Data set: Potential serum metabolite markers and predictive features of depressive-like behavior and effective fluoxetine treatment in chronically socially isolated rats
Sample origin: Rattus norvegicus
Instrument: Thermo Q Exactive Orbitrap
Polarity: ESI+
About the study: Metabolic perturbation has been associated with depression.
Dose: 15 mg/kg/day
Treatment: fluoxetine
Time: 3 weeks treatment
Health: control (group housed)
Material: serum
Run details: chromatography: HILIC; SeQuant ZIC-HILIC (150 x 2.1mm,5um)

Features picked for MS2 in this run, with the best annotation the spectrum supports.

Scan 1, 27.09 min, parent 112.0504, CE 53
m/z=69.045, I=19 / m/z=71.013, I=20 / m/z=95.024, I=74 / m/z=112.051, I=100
C4H6N3O+; most likely C4H5N3O as [M+H]+. No structure assigned. (p = 0.91).
Annotated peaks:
  69.045: C3H5N2+ loss of HNCO
  95.024: C4H3N2O+ loss of NH3
  112.051: C4H6N3O+ precursor
Possible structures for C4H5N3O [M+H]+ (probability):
  Cytosine, N=c1ccnc(O)[nH]1 0.34
  Imexon, NC1=NC(=O)N2CC12 0.07
  not listed 0.59

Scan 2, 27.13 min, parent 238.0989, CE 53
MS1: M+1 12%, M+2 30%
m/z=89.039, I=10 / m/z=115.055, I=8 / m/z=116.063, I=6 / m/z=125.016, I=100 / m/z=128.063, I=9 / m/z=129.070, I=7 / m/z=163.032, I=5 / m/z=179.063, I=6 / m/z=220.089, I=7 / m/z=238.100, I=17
Putatively Ketamine (C13H16ClNO, [M+H]+): CNC1(c2ccccc2Cl)CCCCC1=O.
Annotated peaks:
  89.039: C7H5+
  115.055: C9H7+
  125.016: C7H6Cl+ chlorobenzyl
  129.070: C10H9+
  163.032: C10H8Cl+ loss of C3H9NO
  238.100: C13H17ClNO+ precursor

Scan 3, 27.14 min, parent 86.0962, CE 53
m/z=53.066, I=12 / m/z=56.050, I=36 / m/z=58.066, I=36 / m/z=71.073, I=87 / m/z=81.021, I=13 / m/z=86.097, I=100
The ion is C5H12N+. (p = 1.00).
Annotated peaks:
  56.050: C3H6N+ loss of C2H6
  58.066: C3H8N+ loss of C2H4
  86.097: C5H12N+ precursor

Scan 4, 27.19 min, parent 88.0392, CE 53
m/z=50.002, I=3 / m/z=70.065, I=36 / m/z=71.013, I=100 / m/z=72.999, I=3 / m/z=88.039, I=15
The ion is C3H6NO2+. (p = 1.00).
Annotated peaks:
  71.013: C3H3O2+ loss of NH3
  88.039: C3H6NO2+ precursor

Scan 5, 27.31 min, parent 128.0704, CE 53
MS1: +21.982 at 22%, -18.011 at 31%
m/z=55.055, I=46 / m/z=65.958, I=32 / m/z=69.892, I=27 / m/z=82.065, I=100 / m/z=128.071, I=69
The ion is C6H10NO2+. (p = 0.98).
Annotated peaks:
  55.055: C4H7+ loss of C2H3NO2
  82.065: C5H8N+ loss of CH2O2
  128.071: C6H10NO2+ precursor
Possible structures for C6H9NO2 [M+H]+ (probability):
  2,3,4,5-tetrahydropyridine-2-carboxylic acid, O=C(O)C1CCCC=N1 0.25
  4-methyl-2-pyrroline-5-carboxylic acid, CC1C=CNC1C(=O)O 0.12
  4-Methylene-proline, C=C1CNC(C(=O)O)C1 0.11
  not listed 0.52

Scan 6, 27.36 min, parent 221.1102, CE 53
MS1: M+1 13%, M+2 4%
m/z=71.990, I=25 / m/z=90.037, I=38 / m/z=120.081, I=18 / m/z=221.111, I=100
C12H16N2S, seen as [M+H]+; assigned to Xylazine, Cc1cccc(C)c1NC1=NCCCS1. (p = 0.90).
Annotated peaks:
  71.990: C2H2NS+
  90.037: C3H8NS+
  120.081: C8H10N+ (*Nc1c(C)cccc1C)
  221.111: C12H17N2S+ precursor
Possible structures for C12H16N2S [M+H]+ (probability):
  Xylazine, Cc1cccc(C)c1NC1=NCCCS1 0.90
  not listed 0.10

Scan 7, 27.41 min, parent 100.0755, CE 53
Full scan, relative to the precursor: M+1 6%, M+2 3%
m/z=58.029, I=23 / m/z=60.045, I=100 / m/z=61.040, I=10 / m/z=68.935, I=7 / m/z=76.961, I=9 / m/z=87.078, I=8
The ion is C5H10NO+. (p = 1.00).
Annotated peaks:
  58.029: C2H4NO+ loss of C3H6
  60.045: C2H6NO+ loss of C3H4

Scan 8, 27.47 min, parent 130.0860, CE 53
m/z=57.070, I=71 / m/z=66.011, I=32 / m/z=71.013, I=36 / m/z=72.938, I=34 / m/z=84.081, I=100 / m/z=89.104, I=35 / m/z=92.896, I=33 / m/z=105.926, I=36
The ion is C6H12NO2+. (p = 1.00).
Annotated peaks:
  57.070: C4H9+ loss of C2H3NO2
  66.011: C4H2O+•
  71.013: C3H3O2+ loss of C3H9N
  84.081: C5H10N+ loss of CH2O2

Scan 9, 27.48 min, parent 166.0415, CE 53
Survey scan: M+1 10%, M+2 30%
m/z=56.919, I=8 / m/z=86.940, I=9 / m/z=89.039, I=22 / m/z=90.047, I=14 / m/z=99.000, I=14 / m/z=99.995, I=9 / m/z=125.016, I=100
The ion is C9H9ClN+. (p = 0.99).
Annotated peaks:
  89.039: C7H5+ loss of C2H4ClN
  90.047: C7H6+•
  99.000: C5H4Cl+ loss of C4H5N
  99.995: C4H3ClN+ loss of C5H6
  125.016: C7H6Cl+ loss of C2H3N

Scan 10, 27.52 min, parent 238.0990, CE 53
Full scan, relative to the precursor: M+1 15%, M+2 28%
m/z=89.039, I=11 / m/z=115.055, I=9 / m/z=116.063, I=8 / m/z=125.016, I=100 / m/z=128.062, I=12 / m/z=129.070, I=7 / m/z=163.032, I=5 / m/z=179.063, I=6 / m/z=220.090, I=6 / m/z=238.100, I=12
[M+H]+, C13H16ClNO, CNC1(c2ccccc2Cl)CCCCC1=O, Ketamine [level 2].
Annotated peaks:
  89.039: C7H5+
  115.055: C9H7+
  125.016: C7H6Cl+ chlorobenzyl
  128.062: C10H8+•
  129.070: C10H9+
  163.032: C10H8Cl+ loss of C3H9NO
  238.100: C13H17ClNO+ precursor

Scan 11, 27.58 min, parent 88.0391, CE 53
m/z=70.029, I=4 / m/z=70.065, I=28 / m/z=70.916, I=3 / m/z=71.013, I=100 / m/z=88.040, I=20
The ion is C3H6NO2+. (p = 1.00).
Annotated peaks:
  71.013: C3H3O2+ loss of NH3
  88.040: C3H6NO2+ precursor

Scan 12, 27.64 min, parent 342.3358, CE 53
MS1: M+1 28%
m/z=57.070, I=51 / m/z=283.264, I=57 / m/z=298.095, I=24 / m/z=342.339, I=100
The ion is C21H44NO2+. (p = 0.98).
Annotated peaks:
  57.070: C4H9+
  283.264: C18H35O2+ loss of C3H9N
  342.339: C21H44NO2+ precursor

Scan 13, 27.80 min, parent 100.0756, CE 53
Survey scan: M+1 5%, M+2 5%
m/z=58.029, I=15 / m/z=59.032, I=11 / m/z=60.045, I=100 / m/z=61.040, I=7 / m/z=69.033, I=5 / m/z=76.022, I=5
The ion is C5H10NO+. (p = 1.00).
Annotated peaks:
  58.029: C2H4NO+ loss of C3H6
  60.045: C2H6NO+ loss of C3H4
  69.033: C4H5O+ loss of CH5N

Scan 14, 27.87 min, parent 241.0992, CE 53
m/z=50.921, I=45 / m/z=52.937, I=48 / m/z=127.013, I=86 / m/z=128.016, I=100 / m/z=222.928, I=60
No confident match or formula.

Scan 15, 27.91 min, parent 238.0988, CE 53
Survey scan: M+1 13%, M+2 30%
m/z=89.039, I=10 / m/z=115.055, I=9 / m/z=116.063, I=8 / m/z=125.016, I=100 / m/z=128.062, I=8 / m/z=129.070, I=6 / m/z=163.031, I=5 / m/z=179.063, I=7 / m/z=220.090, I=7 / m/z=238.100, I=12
[M+H]+ of Ketamine (C13H16ClNO); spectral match. CNC1(c2ccccc2Cl)CCCCC1=O.
Annotated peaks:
  89.039: C7H5+
  115.055: C9H7+
  125.016: C7H6Cl+ chlorobenzyl
  129.070: C10H9+
  163.031: C10H8Cl+ loss of C3H9NO
  238.100: C13H17ClNO+ precursor

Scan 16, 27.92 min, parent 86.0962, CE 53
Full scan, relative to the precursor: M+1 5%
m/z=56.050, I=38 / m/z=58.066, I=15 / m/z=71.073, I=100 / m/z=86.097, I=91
The ion is C5H12N+. Class: Organonitrogen compounds. (p = 1.00).
Annotated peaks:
  56.050: C3H6N+ loss of C2H6
  58.066: C3H8N+ loss of C2H4
  86.097: C5H12N+ precursor

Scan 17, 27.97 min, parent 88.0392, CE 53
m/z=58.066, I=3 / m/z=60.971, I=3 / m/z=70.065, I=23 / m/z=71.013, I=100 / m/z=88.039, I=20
The ion is C3H6NO2+. (p = 1.00).
Annotated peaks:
  71.013: C3H3O2+ loss of NH3
  88.039: C3H6NO2+ precursor

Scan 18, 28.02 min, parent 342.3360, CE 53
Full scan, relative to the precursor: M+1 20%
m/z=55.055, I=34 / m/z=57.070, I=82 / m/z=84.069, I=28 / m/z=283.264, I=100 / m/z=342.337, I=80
The ion is C21H44NO2+. (p = 0.99).
Annotated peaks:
  55.055: C4H7+
  57.070: C4H9+
  283.264: C18H35O2+ loss of C3H9N
  342.337: C21H44NO2+ precursor

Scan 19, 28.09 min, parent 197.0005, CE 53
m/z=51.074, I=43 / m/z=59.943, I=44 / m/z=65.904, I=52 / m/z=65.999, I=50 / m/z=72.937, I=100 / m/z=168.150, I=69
Not annotated.

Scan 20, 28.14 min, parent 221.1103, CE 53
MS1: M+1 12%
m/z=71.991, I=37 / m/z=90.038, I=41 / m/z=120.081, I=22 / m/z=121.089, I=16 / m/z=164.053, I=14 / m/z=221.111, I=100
C12H16N2S, seen as [M+H]+; assigned to Xylazine, Cc1cccc(C)c1NC1=NCCCS1. Class: Benzene and substituted derivatives. (p = 0.93).
Annotated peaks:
  71.991: C2H2NS+
  90.038: C3H8NS+
  120.081: C8H10N+ (*Nc1c(C)cccc1C)
  121.089: C8H11N+•
  164.053: C9H10NS+ loss of C3H7N
  221.111: C12H17N2S+ precursor
Possible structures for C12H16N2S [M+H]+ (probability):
  Xylazine, Cc1cccc(C)c1NC1=NCCCS1 0.93
  not listed 0.07

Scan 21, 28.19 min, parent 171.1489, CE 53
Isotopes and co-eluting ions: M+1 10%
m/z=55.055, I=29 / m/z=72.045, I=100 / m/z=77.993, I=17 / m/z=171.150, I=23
The ion is C9H19N2O+. (p = 0.97).
Annotated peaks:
  55.055: C4H7+
  72.045: C3H6NO+ loss of C6H13N
  171.150: C9H19N2O+ precursor
Possible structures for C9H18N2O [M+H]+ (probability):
  3-Cyclohexyl-1,1-dimethylurea, CN(C)C(=O)NC1CCCCC1 0.28
  not listed 0.72

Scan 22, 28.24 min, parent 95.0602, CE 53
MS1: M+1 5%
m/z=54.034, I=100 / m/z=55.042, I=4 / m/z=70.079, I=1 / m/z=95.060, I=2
The ion is C5H7N2+. (p = 0.96).
Annotated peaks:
  54.034: C3H4N+ loss of C2H3N
  95.060: C5H7N2+ precursor

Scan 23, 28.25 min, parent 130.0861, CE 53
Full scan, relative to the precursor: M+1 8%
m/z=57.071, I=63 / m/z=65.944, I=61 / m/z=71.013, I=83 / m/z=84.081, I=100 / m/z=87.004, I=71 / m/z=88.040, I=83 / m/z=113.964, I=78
The ion is C6H12NO2+. (p = 0.99).
Annotated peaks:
  57.071: C4H9+ loss of C2H3NO2
  71.013: C3H3O2+ loss of C3H9N
  84.081: C5H10N+ loss of CH2O2
  88.040: C3H6NO2+ loss of C3H6

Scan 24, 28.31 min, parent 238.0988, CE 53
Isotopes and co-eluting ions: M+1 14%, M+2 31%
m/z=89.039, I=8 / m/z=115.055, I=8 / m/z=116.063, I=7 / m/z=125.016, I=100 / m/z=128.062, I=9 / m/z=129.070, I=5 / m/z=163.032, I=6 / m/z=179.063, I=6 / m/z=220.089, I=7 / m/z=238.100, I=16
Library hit: Ketamine; C13H16ClNO; [M+H]+; CNC1(c2ccccc2Cl)CCCCC1=O.
Annotated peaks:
  89.039: C7H5+
  115.055: C9H7+
  125.016: C7H6Cl+ chlorobenzyl
  129.070: C10H9+
  163.032: C10H8Cl+ loss of C3H9NO
  238.100: C13H17ClNO+ precursor

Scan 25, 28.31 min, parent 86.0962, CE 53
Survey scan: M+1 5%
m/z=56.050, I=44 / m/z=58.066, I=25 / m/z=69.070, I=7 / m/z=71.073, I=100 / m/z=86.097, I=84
The ion is C5H12N+. (p = 1.00).
Annotated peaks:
  56.050: C3H6N+ loss of C2H6
  58.066: C3H8N+ loss of C2H4
  69.070: C5H9+ loss of NH3
  86.097: C5H12N+ precursor

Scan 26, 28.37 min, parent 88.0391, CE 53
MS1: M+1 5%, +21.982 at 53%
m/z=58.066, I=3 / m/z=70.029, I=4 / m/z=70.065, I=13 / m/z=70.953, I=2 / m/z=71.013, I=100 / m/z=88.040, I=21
The ion is C3H6NO2+. (p = 1.00).
Annotated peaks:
  71.013: C3H3O2+ loss of NH3
  88.040: C3H6NO2+ precursor

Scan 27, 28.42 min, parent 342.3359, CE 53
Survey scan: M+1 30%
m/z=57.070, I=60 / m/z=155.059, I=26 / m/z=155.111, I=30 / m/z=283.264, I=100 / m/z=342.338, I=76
The ion is C21H44NO2+. (p = 0.98).
Annotated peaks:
  57.070: C4H9+
  283.264: C18H35O2+ loss of C3H9N
  342.338: C21H44NO2+ precursor

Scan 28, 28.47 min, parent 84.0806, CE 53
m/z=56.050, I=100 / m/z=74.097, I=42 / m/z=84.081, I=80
The ion is C5H10N+. (p = 1.00).
Annotated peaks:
  56.050: C3H6N+ loss of C2H4
  84.081: C5H10N+ precursor
Possible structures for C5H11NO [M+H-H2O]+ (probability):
  N-Butylformamide, CCCCNC=O 0.17
  Diethylformamide, CCN(C=O)CC 0.03
  not listed 0.80

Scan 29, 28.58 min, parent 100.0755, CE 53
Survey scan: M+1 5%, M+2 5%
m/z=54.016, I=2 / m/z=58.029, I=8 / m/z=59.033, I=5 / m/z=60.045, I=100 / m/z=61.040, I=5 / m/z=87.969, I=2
The ion is C5H10NO+. (p = 1.00).
Annotated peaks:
  58.029: C2H4NO+ loss of C3H6
  60.045: C2H6NO+ loss of C3H4

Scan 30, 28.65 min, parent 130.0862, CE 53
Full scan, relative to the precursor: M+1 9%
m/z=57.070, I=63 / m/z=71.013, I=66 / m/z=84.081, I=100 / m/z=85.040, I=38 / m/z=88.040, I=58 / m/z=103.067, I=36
C6H12NO2+; most likely C6H11NO2 as [M+H]+. No structure assigned. Class: Carboxylic acids and derivatives. (p = 0.95).
Annotated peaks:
  57.070: C4H9+ loss of C2H3NO2
  71.013: C3H3O2+ loss of C3H9N
  84.081: C5H10N+ loss of CH2O2
  88.040: C3H6NO2+ loss of C3H6
Possible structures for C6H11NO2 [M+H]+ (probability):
  Pipecolic acid, O=C(O)C1CCCCN1 0.16
  2-iminohexanoic acid, CCCCC(=N)C(=O)O 0.04
  not listed 0.80

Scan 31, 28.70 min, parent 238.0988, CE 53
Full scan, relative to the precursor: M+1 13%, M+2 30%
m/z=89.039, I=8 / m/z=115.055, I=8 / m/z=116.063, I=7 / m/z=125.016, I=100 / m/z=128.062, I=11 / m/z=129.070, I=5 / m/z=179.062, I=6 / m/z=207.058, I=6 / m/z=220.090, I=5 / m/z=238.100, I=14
Neutral formula C13H16ClNO ([M+H]+); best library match Ketamine, SMILES CNC1(c2ccccc2Cl)CCCCC1=O.
Annotated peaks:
  89.039: C7H5+
  115.055: C9H7+
  125.016: C7H6Cl+ chlorobenzyl
  128.062: C10H8+•
  129.070: C10H9+
  238.100: C13H17ClNO+ precursor

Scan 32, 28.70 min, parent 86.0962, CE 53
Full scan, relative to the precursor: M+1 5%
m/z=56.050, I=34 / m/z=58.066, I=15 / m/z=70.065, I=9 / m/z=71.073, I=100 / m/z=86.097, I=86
The ion is C5H12N+. (p = 1.00).
Annotated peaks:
  56.050: C3H6N+ loss of C2H6
  58.066: C3H8N+ loss of C2H4
  70.065: C4H8N+ loss of CH4
  86.097: C5H12N+ precursor

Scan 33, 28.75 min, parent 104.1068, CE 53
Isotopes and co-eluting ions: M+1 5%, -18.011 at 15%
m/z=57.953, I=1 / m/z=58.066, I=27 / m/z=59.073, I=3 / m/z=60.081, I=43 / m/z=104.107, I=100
C5H14NO, seen as [M]+; assigned to Choline, C[N+](C)(C)CCO. (p = 0.92).
Annotated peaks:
  58.066: C3H8N+ dimethyliminium
  60.081: C3H10N+ protonated trimethylamine
  104.107: C5H14NO+ precursor
Possible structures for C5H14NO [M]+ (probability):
  Choline, C[N+](C)(C)CCO 0.92
  not listed 0.08

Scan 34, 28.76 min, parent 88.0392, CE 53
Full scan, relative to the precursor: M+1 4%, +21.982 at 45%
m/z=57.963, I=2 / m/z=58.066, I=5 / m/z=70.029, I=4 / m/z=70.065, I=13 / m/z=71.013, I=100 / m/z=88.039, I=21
The ion is C3H6NO2+. (p = 1.00).
Annotated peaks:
  70.029: C3H4NO+ loss of H2O
  71.013: C3H3O2+ loss of NH3
  88.039: C3H6NO2+ precursor

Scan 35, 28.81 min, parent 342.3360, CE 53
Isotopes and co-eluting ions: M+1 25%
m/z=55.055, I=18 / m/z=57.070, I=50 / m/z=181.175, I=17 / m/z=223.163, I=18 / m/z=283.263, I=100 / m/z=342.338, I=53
The ion is C21H44NO2+. (p = 0.99).
Annotated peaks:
  55.055: C4H7+
  57.070: C4H9+
  283.263: C18H35O2+ loss of C3H9N
  342.338: C21H44NO2+ precursor
Possible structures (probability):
  hexadecanoylcholine, CCCCCCCCCCCCCCCC(=O)OCC[N+](C)(C)C as [M]+ 0.24
  octadecyl 3-aminopropanoate, CCCCCCCCCCCCCCCCCCOC(=O)CCN as [M+H]+ 0.03
  not listed 0.73

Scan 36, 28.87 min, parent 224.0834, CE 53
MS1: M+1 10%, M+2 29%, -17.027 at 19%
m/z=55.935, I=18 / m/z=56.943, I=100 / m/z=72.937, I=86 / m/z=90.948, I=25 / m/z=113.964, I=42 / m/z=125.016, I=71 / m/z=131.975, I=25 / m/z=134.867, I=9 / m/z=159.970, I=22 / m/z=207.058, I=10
Not annotated.

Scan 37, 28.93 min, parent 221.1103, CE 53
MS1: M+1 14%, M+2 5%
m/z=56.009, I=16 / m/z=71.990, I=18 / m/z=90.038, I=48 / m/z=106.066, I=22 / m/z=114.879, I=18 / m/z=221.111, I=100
C12H16N2S, seen as [M+H]+; assigned to Xylazine, Cc1cccc(C)c1NC1=NCCCS1. (p = 0.96).
Annotated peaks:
  71.990: C2H2NS+
  90.038: C3H8NS+
  106.066: C7H8N+
  221.111: C12H17N2S+ precursor
Possible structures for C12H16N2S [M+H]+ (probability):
  Xylazine, Cc1cccc(C)c1NC1=NCCCS1 0.96
  not listed 0.04

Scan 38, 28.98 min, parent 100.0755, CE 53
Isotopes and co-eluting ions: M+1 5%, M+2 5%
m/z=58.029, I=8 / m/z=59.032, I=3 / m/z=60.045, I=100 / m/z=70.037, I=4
The ion is C5H10NO+. (p = 1.00).
Annotated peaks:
  58.029: C2H4NO+ loss of C3H6
  60.045: C2H6NO+ loss of C3H4
